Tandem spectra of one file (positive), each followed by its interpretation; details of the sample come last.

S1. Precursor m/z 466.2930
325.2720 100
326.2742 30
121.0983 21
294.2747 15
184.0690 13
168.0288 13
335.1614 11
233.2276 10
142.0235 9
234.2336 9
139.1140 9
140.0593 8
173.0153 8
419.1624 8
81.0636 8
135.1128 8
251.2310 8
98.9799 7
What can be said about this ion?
Ion formula C22H45NO7P+; adduct and structure open. Likely class: Glycerophospholipids. Retention 6.6 min.
Fragment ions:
  335.1614 = C15H28O6P+
  325.2720 = C20H37O3+
  233.2276 = C17H29+
  168.0288 = C7H6NO4+

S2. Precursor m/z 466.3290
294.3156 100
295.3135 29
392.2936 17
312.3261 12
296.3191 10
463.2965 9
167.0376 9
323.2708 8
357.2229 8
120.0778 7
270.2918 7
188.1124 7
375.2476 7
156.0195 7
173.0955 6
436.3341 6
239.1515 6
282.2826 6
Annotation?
Ion formula C23H49NO6P+; adduct and structure open. Likely class: Glycerophospholipids. Retention 7.6 min.
Fragment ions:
  392.2936 = C20H43NO4P+ (loss of C3H6O2)
  323.2708 = C17H40O3P+
  312.3261 = C20H42NO+
  294.3156 = C20H40N+
  173.0955 = C12H13O+

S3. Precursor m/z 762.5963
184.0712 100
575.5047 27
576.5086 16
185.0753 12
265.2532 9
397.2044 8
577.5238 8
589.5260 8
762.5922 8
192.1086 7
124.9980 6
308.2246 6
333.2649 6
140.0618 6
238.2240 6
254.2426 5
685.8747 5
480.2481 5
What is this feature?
Lipid: PC 34:0 (C42H84NO8P, [M+H]+). Only the total of carbons and double bonds is known. Retention 7.8 min.
Fragment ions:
  762.5922 = precursor
  576.5086 = C33H71NO4P+
  265.2532 = C18H33O+
  184.0712 = C5H15NO4P+
  124.9980 = C2H6O4P+

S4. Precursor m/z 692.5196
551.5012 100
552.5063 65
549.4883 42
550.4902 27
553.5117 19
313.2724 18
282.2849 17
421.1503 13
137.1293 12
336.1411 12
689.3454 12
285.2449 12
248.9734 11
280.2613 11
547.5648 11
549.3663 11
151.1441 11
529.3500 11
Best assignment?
Ion formula C37H75NO8P+; adduct and structure open. Likely class: Glycerophospholipids. Retention 8.2 min.
Fragment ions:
  551.5012 = C35H67O4+
  550.4902 = C31H69NO4P+
  549.4883 = C35H65O4+
  313.2724 = C19H37O3+
  280.2613 = C18H34NO+

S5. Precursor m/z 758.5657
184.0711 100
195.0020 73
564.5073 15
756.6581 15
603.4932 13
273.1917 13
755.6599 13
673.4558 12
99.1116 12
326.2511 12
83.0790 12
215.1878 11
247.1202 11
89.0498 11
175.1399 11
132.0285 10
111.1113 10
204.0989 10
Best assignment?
Level 3: PC 34:2 | C42H80NO8P | [M+H]+. Only the total of carbons and double bonds is known. Retention 10.6 min.
Fragment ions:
  603.4932 = C38H67O5+
  184.0711 = C5H15NO4P+
  132.0285 = C4H6NO4+

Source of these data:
Organism listed for the study: Homo sapiens
Acquired on: maXis
Preparation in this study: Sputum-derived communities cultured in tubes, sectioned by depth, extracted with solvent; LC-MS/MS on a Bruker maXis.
Treatment: untreated
Material: sputum culture section
Data set: 3D WinCF Tubes
MassIVE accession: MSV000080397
